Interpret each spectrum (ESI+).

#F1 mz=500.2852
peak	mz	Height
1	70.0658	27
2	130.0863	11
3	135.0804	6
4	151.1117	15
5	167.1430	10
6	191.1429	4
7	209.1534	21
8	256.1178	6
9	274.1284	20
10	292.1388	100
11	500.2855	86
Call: Ion formula C25H42NO9+; adduct and structure open. Another ion of the same compound would help confirm this. Estimated probability 0.90. tR 254 s.
Peak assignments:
  500.2855: C25H42NO9+ (precursor)
  292.1388: C12H22NO7+
  274.1284: C12H20NO6+
  256.1178: C12H18NO5+
  209.1534: C13H21O2+
  191.1429: C13H19O+
  167.1430: C11H19O+
  151.1117: C10H15O+
  135.0804: C9H11O+
  130.0863: C6H12NO2+
  70.0658: C4H8N+

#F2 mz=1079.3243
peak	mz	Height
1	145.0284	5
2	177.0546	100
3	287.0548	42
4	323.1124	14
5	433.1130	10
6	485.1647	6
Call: Ion formula C49H59O27+; adduct and structure open. Class: Flavonoids. Estimated probability 0.99. tR 255 s.
Peak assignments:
  485.1647: C22H29O12+
  433.1130: C21H21O10+
  323.1124: C16H19O7+
  287.0548: C15H11O6+
  177.0546: C10H9O3+
  145.0284: C9H5O2+

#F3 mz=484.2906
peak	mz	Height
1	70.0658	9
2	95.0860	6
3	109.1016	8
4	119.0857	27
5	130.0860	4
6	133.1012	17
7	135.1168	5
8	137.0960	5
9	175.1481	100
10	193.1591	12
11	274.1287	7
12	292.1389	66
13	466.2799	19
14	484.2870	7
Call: Ion formula C25H42NO8+; adduct and structure open. Estimated probability 0.99. tR 256 s.
Peak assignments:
  484.2870: C25H42NO8+ (precursor)
  466.2799: C25H40NO7+ (loss of H2O)
  292.1389: C12H22NO7+
  274.1287: C12H20NO6+
  193.1591: C13H21O+
  175.1481: C13H19+
  137.0960: C9H13O+
  135.1168: C10H15+
  133.1012: C10H13+
  119.0857: C9H11+
  109.1016: C8H13+
  95.0860: C7H11+
  70.0658: C4H8N+

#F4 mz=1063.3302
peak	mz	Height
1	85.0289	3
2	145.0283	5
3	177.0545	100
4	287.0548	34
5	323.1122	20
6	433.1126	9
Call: Ion formula C49H59O26+; adduct and structure open. Class: Flavonoids. Estimated probability 1.00. tR 269 s.
Peak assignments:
  433.1126: C21H21O10+
  323.1122: C16H19O7+
  287.0548: C15H11O6+
  177.0545: C10H9O3+
  145.0283: C9H5O2+

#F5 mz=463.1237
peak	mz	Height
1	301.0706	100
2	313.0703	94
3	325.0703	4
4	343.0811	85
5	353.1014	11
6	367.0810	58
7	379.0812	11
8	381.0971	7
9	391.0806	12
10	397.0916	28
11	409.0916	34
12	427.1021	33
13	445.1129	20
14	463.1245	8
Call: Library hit: Isoscoparin; C22H22O11; [M+H]+; COc1cc(-c2cc(=O)c3c(O)c(C4OC(CO)C(O)C(O)C4O)c(O)cc3o2)ccc1O. Alternative with the same formula: Swertiajaponin (COc1cc2oc(-c3ccc(O)c(O)c3)cc(=O)c2c(O)c1C1OC(CO)C(O)C(O)C1O). (Phenylpropanoids and polyketides > Flavonoids). tR 272 s.
Peak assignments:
  463.1245: C22H23O11+ (precursor)
  445.1129: C22H21O10+ (loss of H2O)
  427.1021: C22H19O9+ (loss of 2 H2O)
  409.0916: C22H17O8+ (loss of 3 H2O)
  397.0916: C21H17O8+ (loss of CH6O3)
  391.0806: C22H15O7+ (loss of H8O4)
  381.0971: C21H17O7+ (loss of CH6O4)
  379.0812: C21H15O7+ (loss of CH8O4)
  367.0810: C20H15O7+ (loss of C2H8O4)
  353.1014: C20H17O6+
  343.0811: C18H15O7+
  325.0703: C18H13O6+
  313.0703: C17H13O6+
  301.0706: C16H13O6+

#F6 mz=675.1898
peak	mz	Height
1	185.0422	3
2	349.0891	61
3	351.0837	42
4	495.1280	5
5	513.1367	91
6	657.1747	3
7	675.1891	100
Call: Ion formula C30H36NaO16+; adduct and structure open. Estimated probability 1.00. tR 272 s.
Peak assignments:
  675.1891: C30H36NaO16+ (precursor)
  513.1367: C24H26NaO11+
  495.1280: C24H24NaO10+
  351.0837: C18H16NaO6+
  349.0891: C15H18NaO8+

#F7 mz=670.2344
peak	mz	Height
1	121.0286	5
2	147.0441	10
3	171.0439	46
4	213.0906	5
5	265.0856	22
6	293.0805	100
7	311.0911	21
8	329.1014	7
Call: Ion C30H40NO16+, likely [M+NH4]+ of C30H36O16; structure open. Estimated probability 0.89. tR 272 s.
Peak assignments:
  329.1014: C18H17O6+
  311.0911: C18H15O5+
  293.0805: C18H13O4+
  265.0856: C17H13O3+
  213.0906: C14H13O2+
  171.0439: C11H7O2+
  147.0441: C9H7O2+
  121.0286: C7H5O2+

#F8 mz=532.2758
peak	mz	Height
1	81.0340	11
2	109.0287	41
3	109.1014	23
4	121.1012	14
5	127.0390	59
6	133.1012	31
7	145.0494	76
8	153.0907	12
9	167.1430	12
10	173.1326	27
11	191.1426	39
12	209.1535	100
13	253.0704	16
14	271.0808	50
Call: Ion C25H42NO11+, likely [M+NH4]+ of C25H38O11; structure open. Estimated probability 0.99. tR 274 s.
Peak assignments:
  271.0808: C12H15O7+
  253.0704: C12H13O6+
  209.1535: C13H21O2+
  191.1426: C13H19O+
  173.1326: C13H17+
  167.1430: C11H19O+
  153.0907: C9H13O2+
  145.0494: C6H9O4+
  133.1012: C10H13+
  127.0390: C6H7O3+
  121.1012: C9H13+
  109.1014: C8H13+
  109.0287: C6H5O2+
  81.0340: C5H5O+

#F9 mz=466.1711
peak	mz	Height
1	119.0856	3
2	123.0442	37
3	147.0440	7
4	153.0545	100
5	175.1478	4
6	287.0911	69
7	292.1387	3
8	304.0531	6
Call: Ion C22H28NO10+, likely [M+NH4]+ of C22H24O10; structure open. Class: Isoflavonoids. Estimated probability 0.99. tR 276 s.
Peak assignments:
  287.0911: C16H15O5+
  175.1478: C13H19+
  153.0545: C8H9O3+
  147.0440: C9H7O2+
  123.0442: C7H7O2+

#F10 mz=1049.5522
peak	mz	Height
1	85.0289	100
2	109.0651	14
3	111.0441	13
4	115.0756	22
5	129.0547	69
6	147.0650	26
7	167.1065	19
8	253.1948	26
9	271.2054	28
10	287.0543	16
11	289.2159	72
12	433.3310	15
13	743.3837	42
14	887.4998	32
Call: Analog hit: Protodeltonin | CC(CCC1(O)OC2CC3C4CC=C5CC(OC6OC(CO)C(OC7OC(CO)C(O)C(O)C7O)C(O)C6OC6OC(C)C(O)C(O)C6O)CCC5(C)C4CCC3(C)C2C1C)COC1OC(CO)C(O)C(O)C1O | [M+H]+ | delta -15.9949 | -O. So [M+H]+ of C51H84O22. Probably one oxygen fewer (a deoxy form); the site is not known. Treat the relationship as a lead only. tR 281 s.
Peak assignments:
  887.4998: C45H75O17+
  743.3837: C37H59O15+
  433.3310: C27H45O4+
  289.2159: C19H29O2+
  271.2054: C19H27O+
  253.1948: C19H25+
  167.1065: C10H15O2+
  147.0650: C6H11O4+
  129.0547: C6H9O3+
  115.0756: C6H11O2+
  111.0441: C6H7O2+
  109.0651: C7H9O+
  85.0289: C4H5O2+

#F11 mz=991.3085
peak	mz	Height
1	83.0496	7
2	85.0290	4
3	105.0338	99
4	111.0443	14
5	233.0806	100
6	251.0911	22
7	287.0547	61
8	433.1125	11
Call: Ion formula C46H55O24+; adduct and structure open. Class: Flavonoids. Estimated probability 1.00. tR 282 s.
Peak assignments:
  433.1125: C21H21O10+
  287.0547: C15H11O6+
  251.0911: C13H15O5+
  233.0806: C13H13O4+
  111.0443: C6H7O2+
  105.0338: C7H5O+
  83.0496: C5H7O+

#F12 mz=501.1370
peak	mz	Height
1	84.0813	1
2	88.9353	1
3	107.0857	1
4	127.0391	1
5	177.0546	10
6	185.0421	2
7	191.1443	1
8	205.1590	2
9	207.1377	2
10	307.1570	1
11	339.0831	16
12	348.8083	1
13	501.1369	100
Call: Ion formula C23H26NaO11+; adduct and structure open. Estimated probability 0.99. tR 284 s.
Structure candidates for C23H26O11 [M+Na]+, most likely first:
  COc1cc(C2Cc3cccc(O)c3C(=O)O2)cc(OC)c1OC1OC(CO)C(O)C(O)C1O: 0.12
  COc1ccc(C(=O)C(=O)c2ccc(OC)c(OC3OC(CO)C(O)C(O)C3O)c2)cc1OC: 0.04
  other: 0.84
Peak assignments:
  501.1369: C23H26NaO11+ (precursor)
  339.0831: C17H16NaO6+
  207.1377: C13H19O2+
  205.1590: C14H21O+
  191.1443: C13H19O+
  185.0421: C6H10NaO5+
  177.0546: C10H9O3+
  127.0391: C6H7O3+
  107.0857: C8H11+

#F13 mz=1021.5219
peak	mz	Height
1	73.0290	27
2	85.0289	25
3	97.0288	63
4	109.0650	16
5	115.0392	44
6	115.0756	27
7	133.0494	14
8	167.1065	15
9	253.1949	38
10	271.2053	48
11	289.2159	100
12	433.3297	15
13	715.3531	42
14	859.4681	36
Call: Ion formula C49H81O22+; adduct and structure open. Class: Steroids and steroid derivatives. Estimated probability 0.96. tR 285 s.
Peak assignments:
  859.4681: C43H71O17+
  715.3531: C35H55O15+
  433.3297: C27H45O4+
  289.2159: C19H29O2+
  271.2053: C19H27O+
  253.1949: C19H25+
  167.1065: C10H15O2+
  133.0494: C5H9O4+
  115.0756: C6H11O2+
  115.0392: C5H7O3+
  109.0650: C7H9O+
  97.0288: C5H5O2+
  85.0289: C4H5O2+
  73.0290: C3H5O2+

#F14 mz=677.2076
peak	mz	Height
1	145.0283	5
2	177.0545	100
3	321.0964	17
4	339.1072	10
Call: helonioside A, COc1cc(C=CC(=O)OCC2OC(CO)(OC3OC(CO)C(O)C(O)C3O)C(OC(=O)C=Cc3ccc(O)c(OC)c3)C2O)ccc1O or a close isomer (C32H38O17, [M+H-H2O]+). Class: Cinnamic acids and derivatives. Estimated probability 0.95. tR 285 s.
Peak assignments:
  339.1072: C16H19O8+
  321.0964: C16H17O7+
  177.0545: C10H9O3+
  145.0283: C9H5O2+

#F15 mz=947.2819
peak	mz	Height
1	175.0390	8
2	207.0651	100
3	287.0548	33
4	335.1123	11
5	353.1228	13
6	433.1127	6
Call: Ion formula C44H51O23+; adduct and structure open. Class: Flavonoids. Estimated probability 1.00. tR 287 s.
Peak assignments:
  433.1127: C21H21O10+
  353.1228: C17H21O8+
  335.1123: C17H19O7+
  287.0548: C15H11O6+
  207.0651: C11H11O4+
  175.0390: C10H7O3+

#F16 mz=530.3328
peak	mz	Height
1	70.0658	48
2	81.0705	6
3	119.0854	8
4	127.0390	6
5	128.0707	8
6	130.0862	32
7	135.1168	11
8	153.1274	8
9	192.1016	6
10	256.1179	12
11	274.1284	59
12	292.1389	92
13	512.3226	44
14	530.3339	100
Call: Tentative composition C27H48NO9+. Estimated probability 0.51. tR 288 s.
Peak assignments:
  530.3339: C27H48NO9+ (precursor)
  512.3226: C27H46NO8+ (loss of H2O)
  292.1389: C12H22NO7+
  274.1284: C12H20NO6+
  256.1179: C12H18NO5+
  192.1016: C11H14NO2+
  153.1274: C10H17O+
  135.1168: C10H15+
  130.0862: C6H12NO2+
  128.0707: C6H10NO2+
  127.0390: C6H7O3+
  119.0854: C9H11+
  81.0705: C6H9+
  70.0658: C4H8N+

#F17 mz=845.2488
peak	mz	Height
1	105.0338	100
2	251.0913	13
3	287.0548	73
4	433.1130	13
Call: Ion formula C40H45O20+; adduct and structure open. Class: Flavonoids. Estimated probability 0.99. tR 288 s.
Peak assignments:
  433.1130: C21H21O10+
  287.0548: C15H11O6+
  251.0913: C13H15O5+
  105.0338: C7H5O+

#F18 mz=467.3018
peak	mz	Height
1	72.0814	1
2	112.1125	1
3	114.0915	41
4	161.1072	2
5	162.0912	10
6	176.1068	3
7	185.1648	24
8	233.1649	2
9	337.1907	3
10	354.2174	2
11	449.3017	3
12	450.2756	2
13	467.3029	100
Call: Ion C27H39N4O3+, likely [M+H]+ of C27H38N4O3; structure open. Class: Benzene and substituted derivatives. Estimated probability 0.95. tR 289 s.
Structure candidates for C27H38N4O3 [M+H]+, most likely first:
  CCC(=O)NCCCNCCCCN(CCCNC(=O)c1ccccc1)C(=O)c1ccccc1 (in silico): 0.19
  other: 0.81
Peak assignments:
  467.3029: C27H39N4O3+ (precursor)
  450.2756: C27H36N3O3+ (loss of NH3)
  354.2174: C21H28N3O2+
  337.1907: C21H25N2O2+
  233.1649: C14H21N2O+
  185.1648: C10H21N2O+
  176.1068: C11H14NO+
  162.0912: C10H12NO+
  114.0915: C6H12NO+

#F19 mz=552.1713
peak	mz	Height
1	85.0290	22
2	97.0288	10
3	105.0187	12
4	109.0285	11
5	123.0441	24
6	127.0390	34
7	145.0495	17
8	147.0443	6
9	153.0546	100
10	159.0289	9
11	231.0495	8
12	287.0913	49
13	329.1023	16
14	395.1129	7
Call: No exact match. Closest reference: Maackiain-3-O-glucosyl-6''-O-malonate, O=C(O)CC(=O)OCC1OC(Oc2ccc3c(c2)OCC2c4cc5c(cc4OC32)OCO5)C(O)C(O)C1O ([M+NH4]+ 550.1555), shifted by +2.0157 (+H2). So [M+NH4]+ of C25H26O13. The scaffold is a hypothesis. tR 292 s.
Peak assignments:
  395.1129: C22H19O7+
  329.1023: C18H17O6+
  287.0913: C16H15O5+
  231.0495: C9H11O7+
  159.0289: C6H7O5+
  153.0546: C8H9O3+
  147.0443: C9H7O2+
  145.0495: C6H9O4+
  127.0390: C6H7O3+
  123.0441: C7H7O2+
  105.0187: C3H5O4+
  97.0288: C5H5O2+
  85.0290: C4H5O2+

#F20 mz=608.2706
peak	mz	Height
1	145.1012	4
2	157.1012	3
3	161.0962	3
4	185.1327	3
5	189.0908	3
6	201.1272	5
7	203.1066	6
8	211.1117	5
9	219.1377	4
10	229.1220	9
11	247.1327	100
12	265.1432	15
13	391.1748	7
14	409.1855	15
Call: Ion C30H42NO12+, likely [M+NH4]+ of C30H38O12; structure open. Estimated probability 0.96. tR 295 s.
Peak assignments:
  409.1855: C21H29O8+
  391.1748: C21H27O7+
  265.1432: C15H21O4+
  247.1327: C15H19O3+
  229.1220: C15H17O2+
  219.1377: C14H19O2+
  211.1117: C15H15O+
  203.1066: C13H15O2+
  201.1272: C14H17O+

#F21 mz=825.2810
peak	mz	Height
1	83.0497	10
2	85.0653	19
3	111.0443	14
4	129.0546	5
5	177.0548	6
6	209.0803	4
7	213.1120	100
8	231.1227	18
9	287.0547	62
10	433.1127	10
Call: Ion formula C38H49O20+; adduct and structure open. Class: Flavonoids. Estimated probability 0.99. tR 298 s.
Peak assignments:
  433.1127: C21H21O10+
  287.0547: C15H11O6+
  231.1227: C11H19O5+
  213.1120: C11H17O4+
  177.0548: C10H9O3+
  129.0546: C6H9O3+
  111.0443: C6H7O2+
  85.0653: C5H9O+
  83.0497: C5H7O+

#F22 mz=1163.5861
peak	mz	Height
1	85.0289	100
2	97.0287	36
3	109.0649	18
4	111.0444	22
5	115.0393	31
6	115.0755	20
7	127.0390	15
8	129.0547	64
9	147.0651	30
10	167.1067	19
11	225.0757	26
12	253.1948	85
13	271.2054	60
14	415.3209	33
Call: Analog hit: Protodioscin | CC(CCC1(O)OC2CC3C4CC=C5CC(OC6OC(CO)C(OC7OC(C)C(O)C(O)C7O)C(O)C6OC6OC(C)C(O)C(O)C6O)CCC5(C)C4CCC3(C)C2C1C)COC1OC(CO)C(O)C(O)C1O | [M+H-H2O]+ | delta +132.0423 | +C5H8O4. Ion formula C56H91O25+. Probably a pentose added; the site is not known. The formula is firmer than the structure. tR 298 s.
Peak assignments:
  415.3209: C27H43O3+
  271.2054: C19H27O+
  253.1948: C19H25+
  167.1067: C10H15O2+
  147.0651: C6H11O4+
  129.0547: C6H9O3+
  127.0390: C6H7O3+
  115.0755: C6H11O2+
  111.0444: C6H7O2+
  109.0649: C7H9O+
  97.0287: C5H5O2+
  85.0289: C4H5O2+

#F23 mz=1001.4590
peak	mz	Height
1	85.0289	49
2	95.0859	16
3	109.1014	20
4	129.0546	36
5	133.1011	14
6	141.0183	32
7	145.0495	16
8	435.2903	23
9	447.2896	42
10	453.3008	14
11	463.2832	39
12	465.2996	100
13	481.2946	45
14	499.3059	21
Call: Ion formula C48H73O22+; adduct and structure open. Estimated probability 0.98. tR 301 s.
Peak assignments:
  499.3059: C30H43O6+
  481.2946: C30H41O5+
  465.2996: C30H41O4+
  463.2832: C30H39O4+
  453.3008: C29H41O4+
  447.2896: C30H39O3+
  435.2903: C29H39O3+
  145.0495: C6H9O4+
  141.0183: C6H5O4+
  133.1011: C10H13+
  129.0546: C6H9O3+
  109.1014: C8H13+
  95.0859: C7H11+
  85.0289: C4H5O2+

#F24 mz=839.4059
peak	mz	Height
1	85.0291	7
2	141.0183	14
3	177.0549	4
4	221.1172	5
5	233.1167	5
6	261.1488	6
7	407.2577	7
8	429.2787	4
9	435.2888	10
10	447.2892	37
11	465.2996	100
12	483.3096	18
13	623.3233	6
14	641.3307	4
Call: Ion C42H63O17+, likely [M+H]+ of C42H62O17; structure open. Estimated probability 0.92. tR 302 s.
Peak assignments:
  483.3096: C30H43O5+
  465.2996: C30H41O4+
  447.2892: C30H39O3+
  435.2888: C29H39O3+
  407.2577: C27H35O3+
  261.1488: C16H21O3+
  233.1167: C14H17O3+
  221.1172: C13H17O3+
  177.0549: C10H9O3+
  141.0183: C6H5O4+
  85.0291: C4H5O2+

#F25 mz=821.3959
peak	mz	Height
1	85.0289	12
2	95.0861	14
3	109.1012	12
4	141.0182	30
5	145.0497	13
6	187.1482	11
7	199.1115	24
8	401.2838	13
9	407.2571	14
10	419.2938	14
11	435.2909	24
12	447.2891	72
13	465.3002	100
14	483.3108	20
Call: Ion formula C42H61O16+; adduct and structure open. Estimated probability 0.98. tR 303 s.
Peak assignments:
  483.3108: C30H43O5+
  465.3002: C30H41O4+
  447.2891: C30H39O3+
  435.2909: C29H39O3+
  419.2938: C29H39O2+
  407.2571: C27H35O3+
  401.2838: C29H37O+
  199.1115: C14H15O+
  187.1482: C14H19+
  145.0497: C6H9O4+
  141.0182: C6H5O4+
  109.1012: C8H13+
  95.0861: C7H11+
  85.0289: C4H5O2+

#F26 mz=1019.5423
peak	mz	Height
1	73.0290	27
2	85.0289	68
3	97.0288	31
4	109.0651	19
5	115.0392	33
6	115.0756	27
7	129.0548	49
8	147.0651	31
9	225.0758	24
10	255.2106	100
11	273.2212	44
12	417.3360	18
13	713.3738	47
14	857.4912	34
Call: Level 3: related to the [M+H]+ ion of Protodioscin, CC(CCC1(O)OC2CC3C4CC=C5CC(OC6OC(CO)C(OC7OC(C)C(O)C(O)C7O)C(O)C6OC6OC(C)C(O)C(O)C6O)CCC5(C)C4CCC3(C)C2C1C)COC1OC(CO)C(O)C(O)C1O, with -CH2O (-30.0106 Da). Ion C50H83O21+, neutral C50H82O21. Treat the relationship as a lead only. tR 308 s.
Peak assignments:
  857.4912: C44H73O16+
  713.3738: C36H57O14+
  417.3360: C27H45O3+
  273.2212: C19H29O+
  255.2106: C19H27+
  225.0758: C11H13O5+
  147.0651: C6H11O4+
  129.0548: C6H9O3+
  115.0756: C6H11O2+
  115.0392: C5H7O3+
  109.0651: C7H9O+
  97.0288: C5H5O2+
  85.0289: C4H5O2+

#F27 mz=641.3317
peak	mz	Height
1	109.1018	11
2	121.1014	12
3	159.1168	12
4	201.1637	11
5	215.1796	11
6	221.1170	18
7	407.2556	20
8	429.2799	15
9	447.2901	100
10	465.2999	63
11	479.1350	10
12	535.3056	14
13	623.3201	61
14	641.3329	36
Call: Tentative composition C36H49O10+. Estimated probability 0.80. tR 311 s.
Peak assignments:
  641.3329: C36H49O10+ (precursor)
  623.3201: C36H47O9+ (loss of H2O)
  535.3056: C33H43O6+
  465.2999: C30H41O4+
  447.2901: C30H39O3+
  429.2799: C30H37O2+
  221.1170: C13H17O3+
  215.1796: C16H23+
  201.1637: C15H21+
  159.1168: C12H15+
  121.1014: C9H13+
  109.1018: C8H13+

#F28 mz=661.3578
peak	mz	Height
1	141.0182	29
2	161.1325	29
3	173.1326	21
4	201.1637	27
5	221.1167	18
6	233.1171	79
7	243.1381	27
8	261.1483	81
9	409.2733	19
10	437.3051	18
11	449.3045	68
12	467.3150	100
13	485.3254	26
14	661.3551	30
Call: Ion formula C36H53O11+; adduct and structure open. Estimated probability 0.99. tR 320 s.
Peak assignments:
  661.3551: C36H53O11+ (precursor)
  485.3254: C30H45O5+
  467.3150: C30H43O4+
  449.3045: C30H41O3+
  437.3051: C29H41O3+
  409.2733: C27H37O3+
  261.1483: C16H21O3+
  243.1381: C16H19O2+
  233.1171: C14H17O3+
  221.1167: C13H17O3+
  201.1637: C15H21+
  173.1326: C13H17+
  161.1325: C12H17+
  141.0182: C6H5O4+

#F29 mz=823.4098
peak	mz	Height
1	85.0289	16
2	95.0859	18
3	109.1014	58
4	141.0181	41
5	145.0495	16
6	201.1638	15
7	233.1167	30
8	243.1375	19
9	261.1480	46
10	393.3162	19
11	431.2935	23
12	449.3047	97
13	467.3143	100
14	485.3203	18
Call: Ion formula C42H63O16+; adduct and structure open. Estimated probability 0.99. tR 321 s.
Structure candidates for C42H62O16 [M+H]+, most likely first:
  CC1(C(=O)O)CC(=O)C2(C)CCC3(C)C(=C2C1)C=CC1C2(C)CCC(OC4OC(C(=O)O)C(O)C(O)C4OC4OC(CO)C(O)C(O)C4O)C(C)(CO)C2CCC13C (in silico): 0.11
  other: 0.89
Peak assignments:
  467.3143: C30H43O4+
  449.3047: C30H41O3+
  431.2935: C30H39O2+
  393.3162: C28H41O+
  261.1480: C16H21O3+
  243.1375: C16H19O2+
  233.1167: C14H17O3+
  201.1638: C15H21+
  145.0495: C6H9O4+
  141.0181: C6H5O4+
  109.1014: C8H13+
  95.0859: C7H11+
  85.0289: C4H5O2+

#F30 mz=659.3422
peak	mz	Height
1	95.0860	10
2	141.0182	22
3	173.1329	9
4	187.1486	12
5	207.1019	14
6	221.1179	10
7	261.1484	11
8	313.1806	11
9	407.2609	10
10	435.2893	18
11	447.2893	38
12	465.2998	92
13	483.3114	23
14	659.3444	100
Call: Ion formula C36H51O11+; adduct and structure open. Estimated probability 0.97. tR 321 s.
Peak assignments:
  659.3444: C36H51O11+ (precursor)
  483.3114: C30H43O5+
  465.2998: C30H41O4+
  447.2893: C30H39O3+
  435.2893: C29H39O3+
  407.2609: C27H35O3+
  313.1806: C20H25O3+
  261.1484: C16H21O3+
  221.1179: C13H17O3+
  207.1019: C12H15O3+
  187.1486: C14H19+
  173.1329: C13H17+
  141.0182: C6H5O4+
  95.0860: C7H11+

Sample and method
Organism or sample type: Acmispon argophyllus
Mass spectrometer: Orbitrap Fusion
Study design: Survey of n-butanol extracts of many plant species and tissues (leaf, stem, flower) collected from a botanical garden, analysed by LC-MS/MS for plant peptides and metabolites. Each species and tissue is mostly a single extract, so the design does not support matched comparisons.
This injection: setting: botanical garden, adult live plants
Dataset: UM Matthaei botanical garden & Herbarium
